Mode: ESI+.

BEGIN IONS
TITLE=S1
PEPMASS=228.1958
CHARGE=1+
55.0550 21 C4H7+ (loss of C9H19NO2)
67.0550 31 C5H7+ (loss of C8H19NO2)
69.0706 21 C5H9+ (loss of C8H17NO2)
81.0705 43 C6H9+ (loss of C7H17NO2)
83.0861 41 C6H11+ (loss of C7H15NO2)
93.0704 12 C7H9+ (loss of C6H17NO2)
95.0860 100 C7H11+ (loss of C6H15NO2)
97.1016 28 C7H13+ (loss of C6H13NO2)
109.1015 63 C8H13+ (loss of C5H13NO2)
111.0807 11 C7H11O+ (loss of C6H15NO)
119.0857 17 C9H11+ (loss of C4H15NO2)
133.1013 24 C10H13+ (loss of C3H13NO2)
147.1168 12 C11H15+ (loss of C2H11NO2)
151.1481 11 C11H19+ (loss of C2H7NO2)
175.1481 63 C13H19+ (loss of 2 H2O + NH3)
176.1515 11
193.1587 25 C13H21O+ (loss of H2O + NH3)
228.1958 10 C13H26NO2+ (precursor)
END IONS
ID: Ion formula C13H26NO2+; adduct and structure open. Likely class: Fatty Acyls. Eluted at 249 s.

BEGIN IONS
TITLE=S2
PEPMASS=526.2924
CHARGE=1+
67.0550 27 C5H7+
79.0549 28 C6H7+
81.0705 23 C6H9+
91.0548 25 C7H7+
93.0704 29 C7H9+
95.0860 15 C7H11+
105.0703 18 C8H9+
107.0859 12 C8H11+
117.0702 10 C9H9+
119.0857 16 C9H11+
121.1014 7 C9H13+
131.0857 17 C10H11+
133.1013 9 C10H13+
145.1012 9 C11H13+
147.1171 6 C11H15+
159.1167 6 C12H15+
385.2737 100 C25H37O3+ (loss of C2H8NO4P)
386.2771 29
END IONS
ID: lysophosphatidylethanolamine; LPE 22:6; C27H44NO7P; [M+H]+. Eluted at 303 s.

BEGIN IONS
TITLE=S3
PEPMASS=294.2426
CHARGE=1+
71.0863 100 C5H11+
80.9485 28
81.0705 52 C6H9+
83.0862 33 C6H11+
89.0603 51
90.9772 36
93.0704 29 C7H9+
95.0861 49 C7H11+ (loss of C11H21NO2)
99.0809 68 C6H11O+ (loss of C12H21NO)
107.0859 30 C8H11+ (loss of C10H21NO2)
121.1015 41 C9H13+ (loss of C9H19NO2)
135.1170 33 C10H15+ (loss of C8H17NO2)
151.0966 42
151.1120 40 C10H15O+ (loss of C8H17NO)
161.1325 45 C12H17+ (loss of C6H15NO2)
179.1431 35 C12H19O+ (loss of C6H13NO)
196.1697 28 C12H22NO+ (loss of C6H10O)
277.2162 45 C18H29O2+ (loss of NH3)
END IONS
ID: Ion formula C18H32NO2+; adduct and structure open. Eluted at 304 s.

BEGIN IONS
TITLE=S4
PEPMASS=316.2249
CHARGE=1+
67.0549 4 C5H7+
69.0706 4 C5H9+
71.0861 3 C5H11+
81.0704 10 C6H9+
83.0861 7 C6H11+
95.0860 10 C7H11+
97.0654 4 C6H9O+
97.1016 7 C7H13+
105.0338 8 C7H5O+
106.0371 7
109.1014 6 C8H13+
123.1168 5 C9H15+ (loss of C9H16NNaO2)
149.0598 47 C9H9O2+ (loss of C9H22NNa)
150.0630 45
263.2365 4
270.2423 4
298.2883 3
316.2246 100 C18H31NNaO2+ (precursor)
END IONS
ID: Ion formula C18H31NNaO2+; adduct and structure open. This ion alone may not settle the call. Eluted at 306 s.

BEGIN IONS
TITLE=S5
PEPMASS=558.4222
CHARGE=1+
57.0343 5 C3H5O+
59.0500 100 C3H7O+
60.0533 4
115.0756 4 C6H11O2+
117.0913 32 C6H13O2+
118.0947 2
175.1329 11 C9H19O3+
233.1746 3
END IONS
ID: PPG (9), CC(O)COC(C)COC(C)COC(C)COC(C)COC(C)COC(C)COC(C)COC(C)CO; C27H56O10, [M+NH4]+. No standard was run. Likely class: Organooxygen compounds. Eluted at 253 s.
Ranked candidates for C27H56O10 [M+NH4]+: PPG (9), CC(O)COC(C)COC(C)COC(C)COC(C)COC(C)COC(C)COC(C)COC(C)CO (0.97); something else (0.03)

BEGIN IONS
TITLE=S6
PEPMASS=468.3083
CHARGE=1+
81.9388 6
86.0971 16 C5H12N+
89.0603 10 C4H9O2+
104.1074 91 C5H14NO+
105.1108 10
125.0002 7 C2H6O4P+
128.0270 8
168.0043 7
184.0734 100 C5H15NO4P+
209.9182 6
228.7815 8
230.7443 8
234.8063 6
290.2328 8 C15H32NO4+ (loss of C7H15O3P)
END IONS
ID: LPC 14:0, C22H46NO7P, [M+H]+; lysophosphatidylcholine by its class-specific fragments. Eluted at 289 s.

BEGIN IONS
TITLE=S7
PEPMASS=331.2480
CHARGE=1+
57.0707 24 C4H9+
67.0550 25 C5H7+
69.0706 26 C5H9+
81.0705 39 C6H9+
85.1018 57 C6H13+
93.0704 30 C7H9+
95.0860 50 C7H11+
109.1015 19 C8H13+
113.0965 71 C7H13O+
121.1014 48 C9H13+
139.1118 38 C9H15O+ (loss of C9H20O4)
147.1169 27 C11H15+ (loss of C7H20O5)
165.1275 27 C11H17O+ (loss of C7H18O4)
183.1382 18 C11H19O2+ (loss of C7H16O3)
185.1174 41
277.2162 65 C18H29O2+ (loss of 3 H2O)
295.2267 100 C18H31O3+ (loss of 2 H2O)
296.2310 20
END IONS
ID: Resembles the [M+H]+ spectrum of FA 18:1;O2 (m/z 315.2530); the precursor differs by +O. Likely C18H34O5, observed as [M+H]+. Reads as an extra oxygen (hydroxylated or oxidized form). The scaffold is a hypothesis. Eluted at 267 s.

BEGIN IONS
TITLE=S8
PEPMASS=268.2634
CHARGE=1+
55.0551 15 C4H7+
57.0707 28 C4H9+
60.0451 21 C2H6NO+
69.0706 58 C5H9+ (loss of C12H25NO)
71.0862 15 C5H11+ (loss of C12H23NO)
80.9485 11
81.0706 16 C6H9+ (loss of C11H25NO)
83.0861 41 C6H11+ (loss of C11H23NO)
95.0860 16 C7H11+ (loss of C10H23NO)
97.1016 33 C7H13+ (loss of C10H21NO)
107.0858 16 C8H11+ (loss of C9H23NO)
109.1015 19 C8H13+ (loss of C9H21NO)
111.1172 23 C8H15+ (loss of C9H19NO)
121.1014 13 C9H13+ (loss of C8H21NO)
149.0961 9
226.2528 38 C15H32N+ (loss of C2H2O)
251.2005 22
268.2633 100 C17H34NO+ (precursor)
END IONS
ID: Ion formula C17H34NO+; adduct and structure open. Eluted at 275 s.
Ranked candidates for C17H33NO [M+H]+: N-[(E)-pentadec-2-enyl]acetamide, CCCCCCCCCCCCC=CCNC(C)=O (0.10); something else (0.90)

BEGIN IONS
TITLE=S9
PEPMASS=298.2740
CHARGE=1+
57.0707 32 C4H9+
67.0550 23 C5H7+
69.0706 39 C5H9+
71.0862 19 C5H11+
81.0705 59 C6H9+
83.0861 37 C6H11+
95.0860 50 C7H11+
97.1016 54 C7H13+
109.1015 36 C8H13+ (loss of C10H23NO2)
111.1171 20 C8H15+ (loss of C10H21NO2)
123.1169 18 C9H15+ (loss of C9H21NO2)
133.1013 18 C10H13+ (loss of C8H23NO2)
147.1169 18 C11H15+ (loss of C7H21NO2)
149.0961 36 C10H13O+ (loss of C8H23NO)
245.2262 23 C18H29+ (loss of 2 H2O + NH3)
263.2373 22 C18H31O+ (loss of H2O + NH3)
280.2635 100 C18H34NO+ (loss of H2O)
281.2667 19
END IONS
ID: Likely formula C18H35NO2 ([M+H]+, ion C18H36NO2+). Eluted at 276 s.
Ranked candidates for C18H35NO2 [M+H]+: 12-aminooctadec-9-enoic acid, CCCCCCC(N)CC=CCCCCCCCC(=O)O (0.05); 9-aminooctadec-9-enoic acid, CCCCCCCCC=C(N)CCCCCCCC(=O)O (0.04); 10-aminooctadec-9-enoic acid, CCCCCCCCC(N)=CCCCCCCCC(=O)O (0.03); something else (0.88)

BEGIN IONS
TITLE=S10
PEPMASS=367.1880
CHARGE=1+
57.0706 2
90.9772 5
134.9844 5 C3H4O4P+
152.9948 20 C3H6O5P+
162.9790 16 C4H4O5P+
180.9896 100 C4H6O6P+ (loss of C12H26O)
181.9932 5
199.0003 5 C4H8O7P+ (loss of C12H24)
237.0520 10 C8H14O6P+ (loss of C8H18O)
255.0626 5 C8H16O7P+ (loss of C8H16)
END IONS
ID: Likely formula C16H31O7P ([M+H]+, ion C16H32O7P+). Likely class: Organic phosphonic acids and derivatives. Eluted at 287 s.
Ranked candidates for C16H31O7P [M+H]+: CCCCOC(=O)CC(C(=O)O)P(=O)(OCCCC)OCCCC (in silico) (0.07); CCCCOC(=O)CC(C(=O)OCCCC)P(=O)(OCC)OCC (in silico) (0.05); something else (0.88)

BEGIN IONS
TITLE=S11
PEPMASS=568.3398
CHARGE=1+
60.0452 10 C2H6NO+
67.0550 21 C5H7+
79.0549 15 C6H7+
81.0705 15 C6H9+
86.0970 22 C5H12N+
88.0398 51 C3H6NO2+
91.0548 17 C7H7+
93.0704 22 C7H9+
95.0860 12 C7H11+
98.9846 18 H4O4P+
104.1075 13 C5H14NO+
105.0703 12 C8H9+
106.0503 22 C3H8NO3+
131.0857 9 C10H11+
167.9797 10
171.1170 11 C13H15+
184.0734 100 C5H15NO4P+
385.2737 38 C25H37O3+ (loss of C5H14NO4P)
END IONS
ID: Level 3: LPC 22:6 | C30H50NO7P | [M+H]+. Eluted at 305 s.

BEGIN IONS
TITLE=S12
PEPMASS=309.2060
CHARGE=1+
67.0550 40 C5H7+
81.0705 77 C6H9+
93.0704 55 C7H9+
95.0860 55 C7H11+
107.0859 51 C8H11+
121.1014 74 C9H13+ (loss of C9H16O4)
133.1013 54 C10H13+ (loss of C8H16O4)
135.1169 46 C10H15+ (loss of C8H14O4)
137.0962 97 C9H13O+ (loss of C9H16O3)
141.0911 38 C8H13O2+ (loss of C10H16O2)
147.1169 42 C11H15+ (loss of C7H14O4)
163.1119 38 C11H15O+ (loss of C7H14O3)
175.1118 47 C12H15O+ (loss of C6H14O3)
255.1747 37 C18H23O+ (loss of 3 H2O)
273.1849 100 C18H25O2+ (loss of 2 H2O)
275.2009 70
291.1952 92
292.2269 58
END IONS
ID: Ion formula C18H29O4+; adduct and structure open. Eluted at 266 s.

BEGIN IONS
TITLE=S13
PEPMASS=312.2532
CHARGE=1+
57.0707 56 C4H9+
67.0549 19 C5H7+
81.0705 20 C6H9+
83.0861 14 C6H11+
93.0704 14 C7H9+
95.0496 14 C6H7O+
95.0860 21 C7H11+
107.0859 15 C8H11+
109.1016 16 C8H13+
121.1013 14 C9H13+ (loss of C9H21NO3)
127.1119 27 C8H15O+ (loss of C10H19NO2)
133.1014 17 C10H13+ (loss of C8H21NO3)
147.1167 15 C11H15+ (loss of C7H19NO3)
179.1431 97 C12H19O+ (loss of C6H15NO2)
277.2162 100 C18H29O2+ (loss of H2O + NH3)
278.2195 22
294.2427 29 C18H32NO2+ (loss of H2O)
295.2268 46 C18H31O3+ (loss of NH3)
END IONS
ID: Ion formula C18H34NO3+; adduct and structure open. Eluted at 268 s.

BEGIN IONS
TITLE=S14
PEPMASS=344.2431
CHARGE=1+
67.0550 10 C5H7+
81.0705 16 C6H9+
93.0704 16 C7H9+
95.0860 16 C7H11+
107.0859 14 C8H11+
121.1014 31 C9H13+
131.0857 10 C10H11+
135.1169 25 C10H15+
147.1169 10 C11H15+ (loss of C7H19NO5)
175.1118 11 C12H15O+ (loss of C6H19NO4)
227.1795 10 C17H23+ (loss of CH11NO5)
255.1743 19 C18H23O+ (loss of H11NO4)
263.2005 36 C17H27O2+ (loss of CH7NO3)
273.1849 73 C18H25O2+ (loss of H9NO3)
274.1883 16
291.1954 100 C18H27O3+ (loss of 2 H2O + NH3)
292.1988 23
309.2060 38 C18H29O4+ (loss of H2O + NH3)
END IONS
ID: Likely formula C18H30O5 ([M+NH4]+, ion C18H34NO5+). Eluted at 265 s.

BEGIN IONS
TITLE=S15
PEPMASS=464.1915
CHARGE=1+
64.0940 4
75.9530 5
76.0781 5
89.0602 8 C4H9O2+
90.9772 5
105.0339 7 C7H5O+
149.0234 54 C8H5O3+
149.0598 100 C9H9O2+
150.0629 10
172.0101 5 C2H6NO8+
175.0542 5
181.0299 5
191.8275 5
193.0862 19 C11H13O3+
196.9211 5
206.1603 5
254.2215 6
362.3573 5
END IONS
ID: Likely formula C23H26O9 ([M+NH4]+, ion C23H30NO9+). Likely class: Benzene and substituted derivatives. Eluted at 258 s.
Ranked candidates for C23H26O9 [M+NH4]+: O=C(OCCOCCOC(=O)c1ccccc1C(=O)OCCOCCO)c1ccccc1 (in silico) (0.23); something else (0.77)

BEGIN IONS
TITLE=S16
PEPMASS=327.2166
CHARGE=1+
67.0550 20 C5H7+
79.0549 17 C6H7+
81.0705 30 C6H9+
93.0704 25 C7H9+
95.0861 27 C7H11+
107.0859 24 C8H11+
121.1014 57 C9H13+
131.0857 21 C10H11+ (loss of C8H20O5)
133.1013 20 C10H13+ (loss of C8H18O5)
135.1169 42 C10H15+ (loss of C8H16O5)
145.1012 17 C11H13+ (loss of C7H18O5)
255.1743 25 C18H23O+ (loss of H8O4)
263.2005 41
273.1849 72 C18H25O2+ (loss of 3 H2O)
274.1883 17
291.1954 100 C18H27O3+ (loss of 2 H2O)
292.1989 25
309.2060 15 C18H29O4+ (loss of H2O)
END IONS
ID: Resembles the [M+H-H2O]+ spectrum of FA 18:2;O3 (m/z 311.2217); the precursor differs by +O. Ion formula C18H31O5+. Most simply an extra oxygen (hydroxylated or oxidized form), position undetermined. The formula is firmer than the structure. Eluted at 266 s.

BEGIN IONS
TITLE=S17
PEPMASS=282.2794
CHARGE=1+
55.0550 18 C4H7+
57.0707 18 C4H9+
60.0452 29 C2H6NO+
67.0551 7 C5H7+
69.0706 32 C5H9+
71.0862 12 C5H11+
81.0706 7 C6H9+
83.0861 30 C6H11+ (loss of C12H25NO)
85.1018 7 C6H13+ (loss of C12H23NO)
95.0861 6 C7H11+ (loss of C11H25NO)
97.1016 25 C7H13+ (loss of C11H23NO)
109.1015 9 C8H13+ (loss of C10H23NO)
111.1172 9 C8H15+ (loss of C10H21NO)
123.1171 6 C9H15+ (loss of C9H21NO)
125.1327 7 C9H17+ (loss of C9H19NO)
240.2685 38 C16H34N+ (loss of C2H2O)
266.2841 6
282.2791 100 C18H36NO+ (precursor)
END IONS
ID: Ion formula C18H36NO+; adduct and structure open. Eluted at 298 s.
Ranked candidates: N-[(E)-hexadec-2-enyl]acetamide, CCCCCCCCCCCCCC=CCNC(C)=O as [M+H]+ (0.26); N-[(2S,3R)-3-hydroxyhexadecan-2-yl]acetamide, CCCCCCCCCCCCCC(O)C(C)NC(C)=O as [M+H-H2O]+ (0.08); something else (0.66)

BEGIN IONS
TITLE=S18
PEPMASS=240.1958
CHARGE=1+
67.0550 23 C5H7+ (loss of C9H19NO2)
69.0705 28 C5H9+ (loss of C9H17NO2)
79.0548 16 C6H7+ (loss of C8H19NO2)
81.0704 65 C6H9+ (loss of C8H17NO2)
83.0861 33 C6H11+ (loss of C8H15NO2)
95.0860 100 C7H11+ (loss of C7H15NO2)
97.1017 20 C7H13+ (loss of C7H13NO2)
107.0858 34 C8H11+ (loss of C6H15NO2)
109.1014 29 C8H13+ (loss of C6H13NO2)
121.1013 37 C9H13+ (loss of C5H13NO2)
123.0807 26 C8H11O+ (loss of C6H15NO)
123.1170 23 C9H15+ (loss of C5H11NO2)
131.9745 49
159.9692 68
177.1639 16 C13H21+ (loss of CH5NO2)
177.9797 40
187.1482 17 C14H19+ (loss of 2 H2O + NH3)
223.1692 35 C14H23O2+ (loss of NH3)
END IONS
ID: Ion formula C14H26NO2+; adduct and structure open. Eluted at 255 s.

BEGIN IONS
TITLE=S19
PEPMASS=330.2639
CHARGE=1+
67.0550 46 C5H7+
69.0706 45 C5H9+
81.0704 65 C6H9+
83.0862 33 C6H11+
93.0703 71 C7H9+
95.0861 100 C7H11+
107.0859 29 C8H11+
109.1015 38 C8H13+
121.1014 40 C9H13+
133.1013 35 C10H13+ (loss of C8H23NO4)
135.1171 40 C10H15+ (loss of C8H21NO4)
139.1118 53 C9H15O+ (loss of C9H21NO3)
149.1326 40 C11H17+ (loss of C7H19NO4)
159.1170 31 C12H15+ (loss of C6H21NO4)
195.1380 29
268.2633 41 C17H34NO+ (loss of CH2O3)
277.2161 93 C18H29O2+ (loss of 2 H2O + NH3)
279.2319 34
END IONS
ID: Ion formula C18H36NO4+; adduct and structure open. Eluted at 286 s.

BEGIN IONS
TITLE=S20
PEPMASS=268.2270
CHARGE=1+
57.0707 25 C4H9+
60.0452 21 C2H6NO+
67.0549 23 C5H7+
69.0706 34 C5H9+ (loss of C11H21NO2)
71.0862 100 C5H11+ (loss of C11H19NO2)
81.0705 33 C6H9+ (loss of C10H21NO2)
83.0861 32 C6H11+ (loss of C10H19NO2)
95.0861 46 C7H11+ (loss of C9H19NO2)
97.1015 18 C7H13+ (loss of C9H17NO2)
99.0809 74 C6H11O+ (loss of C10H19NO)
109.1015 23 C8H13+ (loss of C8H17NO2)
135.1169 35 C10H15+ (loss of C6H15NO2)
141.0909 44 C8H13O2+ (loss of C8H17N)
153.1274 24 C10H17O+ (loss of C6H13NO)
226.2528 17
233.1898 22 C16H25O+ (loss of H2O + NH3)
251.2006 75 C16H27O2+ (loss of NH3)
268.2271 23 C16H30NO2+ (precursor)
END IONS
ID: Ion formula C16H30NO2+; adduct and structure open. Eluted at 282 s.

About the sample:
Species: Homo sapiens
Instrument: Q Exactive
Study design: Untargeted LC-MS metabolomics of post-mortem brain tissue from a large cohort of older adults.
Material: brain tissue
Study: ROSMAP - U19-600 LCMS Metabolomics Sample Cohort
